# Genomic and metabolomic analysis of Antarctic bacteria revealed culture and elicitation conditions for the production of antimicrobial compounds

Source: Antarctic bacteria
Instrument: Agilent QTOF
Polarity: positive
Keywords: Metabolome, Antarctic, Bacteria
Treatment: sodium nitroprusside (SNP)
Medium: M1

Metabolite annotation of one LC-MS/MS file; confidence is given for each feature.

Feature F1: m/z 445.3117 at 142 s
m/z=445.315, I=999 <C22H46NaO7+ (precursor)> | m/z=69.071, I=159 <C5H9+> | m/z=83.085, I=127 <C6H11+> | m/z=267.114, I=92 | m/z=86.068, I=73
Assignment: Likely formula C22H46O7 ([M+Na]+, ion C22H46NaO7+). Class: Organooxygen compounds. Another ion of the same compound would help confirm this. Estimated probability 0.93.

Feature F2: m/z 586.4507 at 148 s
m/z=89.059, I=999 <C4H9O2+> | m/z=133.086, I=712 <C6H13O3+> | m/z=177.112, I=402 <C8H17O4+> | m/z=569.435, I=362 | m/z=586.455, I=328 <C29H64NO10+ (precursor)> | m/z=71.085, I=280 <C5H11+> | m/z=117.091, I=258 <C6H13O2+> | m/z=134.087, I=244 | m/z=83.084, I=233 <C6H11+> | m/z=221.143, I=158 | m/z=415.247, I=155 | m/z=91.073, I=147 | m/z=87.044, I=125 <C4H7O2+> | m/z=155.177, I=124 <C11H23+>
Assignment: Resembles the [M+NH4]+ spectrum of Polidocanol (CCCCCCCCCCCCOCCOCCOCCOCCOCCOCCOCCOCCOCCO, m/z 600.4681); the precursor differs by -CH2. (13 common, 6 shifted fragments) That gives C29H60O10 ([M+NH4]+). The link is tentative.

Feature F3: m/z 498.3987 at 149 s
m/z=498.400, I=999 <C25H56NO8+ (precursor)> | m/z=481.373, I=599 <C25H53O8+ (NH3 lost)> | m/z=482.374, I=363 | m/z=133.083, I=180 | m/z=177.114, I=173 | m/z=328.209, I=134 | m/z=89.060, I=130 <C4H9O2+> | m/z=327.200, I=115 <C14H31O8+ (C11H25N lost)> | m/z=57.066, I=93 | m/z=221.133, I=91 | m/z=56.057, I=90 | m/z=243.233, I=82 <C15H31O2+> | m/z=71.086, I=78 <C5H11+> | m/z=114.060, I=76
Assignment: Composition C25H56NO8+; not identified further. Estimated probability 0.90.

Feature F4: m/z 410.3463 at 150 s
m/z=393.323, I=999 <C21H45O6+ (NH3 lost)> | m/z=394.321, I=639 | m/z=239.147, I=423 <C10H23O6+ (C11H25N lost)> | m/z=89.061, I=305 | m/z=133.088, I=230 | m/z=57.067, I=153 | m/z=410.346, I=150 <C21H48NO6+ (precursor)> | m/z=117.088, I=124 | m/z=395.338, I=102 | m/z=71.085, I=74 <C5H11+> | m/z=240.150, I=60 | m/z=177.106, I=51 | m/z=243.228, I=44 | m/z=86.096, I=43
Assignment: Composition C21H48NO6+; not identified further. Class: Organooxygen compounds. Estimated probability 0.99.

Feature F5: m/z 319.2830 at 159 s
m/z=89.059, I=999 | m/z=71.085, I=495 <C5H11+> | m/z=85.101, I=261 <C6H13+> | m/z=57.069, I=234 <C4H9+> | m/z=133.090, I=186 | m/z=90.065, I=125 | m/z=279.254, I=94 | m/z=103.077, I=63 | m/z=151.094, I=50 | m/z=93.069, I=48 | m/z=270.944, I=47 | m/z=113.128, I=42 | m/z=72.091, I=32 | m/z=86.101, I=28
Assignment: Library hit: Triethylene Glycol Monododecyl Ether; C18H38O4; [M+H]+; CCCCCCCCCCCCOCCOCCOCCO. Chain, branch and double-bond positions are not determined.

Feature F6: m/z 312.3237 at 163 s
m/z=57.070, I=999 <C4H9+> | m/z=88.077, I=446 <C4H10NO+> | m/z=70.066, I=377 <C4H8N+> | m/z=55.054, I=352 <C4H7+> | m/z=69.070, I=190 <C5H9+> | m/z=62.059, I=136 <C2H8NO+> | m/z=72.081, I=85 <C4H10N+> | m/z=85.099, I=76 | m/z=102.095, I=72 | m/z=71.084, I=67 <C5H11+> | m/z=90.094, I=62 | m/z=71.071, I=56 | m/z=90.036, I=35 | m/z=169.176, I=30
Assignment: Composition C20H42NO+; not identified further. Estimated probability 1.00.

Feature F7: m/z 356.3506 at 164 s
m/z=88.076, I=999 <C4H10NO+> | m/z=70.065, I=841 <C4H8N+> | m/z=55.057, I=800 | m/z=74.059, I=494 <C3H8NO+> | m/z=69.069, I=323 <C5H9+> | m/z=57.071, I=312 <C4H9+> | m/z=73.046, I=285 | m/z=102.091, I=281 <C5H12NO+> | m/z=71.086, I=268 <C5H11+> | m/z=86.058, I=230 <C4H8NO+> | m/z=83.087, I=221 <C6H11+> | m/z=58.067, I=189 | m/z=199.141, I=178 | m/z=89.082, I=173
Assignment: Likely formula C22H45NO2 ([M+H]+, ion C22H46NO2+). Estimated probability 0.94.
Structure candidates for C22H45NO2 [M+H]+, most likely first: n-oleyldiethanolamine, CCCCCCCCC=CCCCCCCCCN(CCO)CCO, p=30%; 3-[hexadec-1-enyl(3-hydroxypropyl)amino]propan-1-ol, CCCCCCCCCCCCCCC=CN(CCCO)CCCO, p=3%; other, p=67%

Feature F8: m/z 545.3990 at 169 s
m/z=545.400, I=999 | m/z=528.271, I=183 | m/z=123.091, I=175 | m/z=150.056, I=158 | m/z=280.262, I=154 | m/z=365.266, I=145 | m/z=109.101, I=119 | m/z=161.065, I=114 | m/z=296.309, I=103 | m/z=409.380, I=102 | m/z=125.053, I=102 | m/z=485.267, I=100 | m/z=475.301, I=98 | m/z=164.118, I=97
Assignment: Unknown.

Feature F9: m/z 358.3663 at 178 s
m/z=57.070, I=999 <C4H9+> | m/z=88.075, I=977 | m/z=70.066, I=891 | m/z=106.085, I=279 | m/z=71.087, I=242 <C5H11+> | m/z=102.091, I=146 | m/z=107.092, I=128 | m/z=358.369, I=108 <C22H48NO2+ (precursor)> | m/z=58.072, I=89 | m/z=72.090, I=79 | m/z=340.357, I=62 <C22H46NO+ (H2O lost)> | m/z=69.070, I=59 <C5H9+> | m/z=89.078, I=59 | m/z=240.843, I=48
Assignment: Composition C22H48NO2+; not identified further. Estimated probability 1.00.

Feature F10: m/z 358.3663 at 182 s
m/z=70.065, I=999 | m/z=88.076, I=844 | m/z=57.070, I=792 <C4H9+> | m/z=71.085, I=481 <C5H11+> | m/z=106.085, I=286 | m/z=107.087, I=263 | m/z=55.055, I=228 <C4H7+> | m/z=58.073, I=211 | m/z=102.087, I=192 | m/z=103.096, I=157 | m/z=62.060, I=144 | m/z=226.117, I=136 | m/z=135.090, I=132 | m/z=69.069, I=131 <C5H9+>
Assignment: Composition C22H48NO2+; not identified further. Estimated probability 1.00.

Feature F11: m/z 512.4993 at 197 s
m/z=512.502, I=999 <C32H66NO3+ (precursor)> | m/z=256.261, I=225 <C16H34NO+> | m/z=283.261, I=136 <C18H35O2+> | m/z=284.274, I=43 | m/z=70.063, I=21 <C4H8N+> | m/z=72.087, I=21 | m/z=102.090, I=21 <C5H12NO+> | m/z=257.268, I=20 | m/z=173.039, I=16 | m/z=311.284, I=13 | m/z=274.289, I=13 | m/z=255.225, I=11 | m/z=285.301, I=9 | m/z=275.287, I=8
Assignment: Composition C32H66NO3+; not identified further. Estimated probability 0.94.

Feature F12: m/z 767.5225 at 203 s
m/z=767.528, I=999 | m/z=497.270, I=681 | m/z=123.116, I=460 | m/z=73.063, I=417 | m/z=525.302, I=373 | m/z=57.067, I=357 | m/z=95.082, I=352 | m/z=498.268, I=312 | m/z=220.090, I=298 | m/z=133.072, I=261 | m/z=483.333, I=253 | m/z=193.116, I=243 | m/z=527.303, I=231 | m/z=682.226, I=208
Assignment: No annotation.
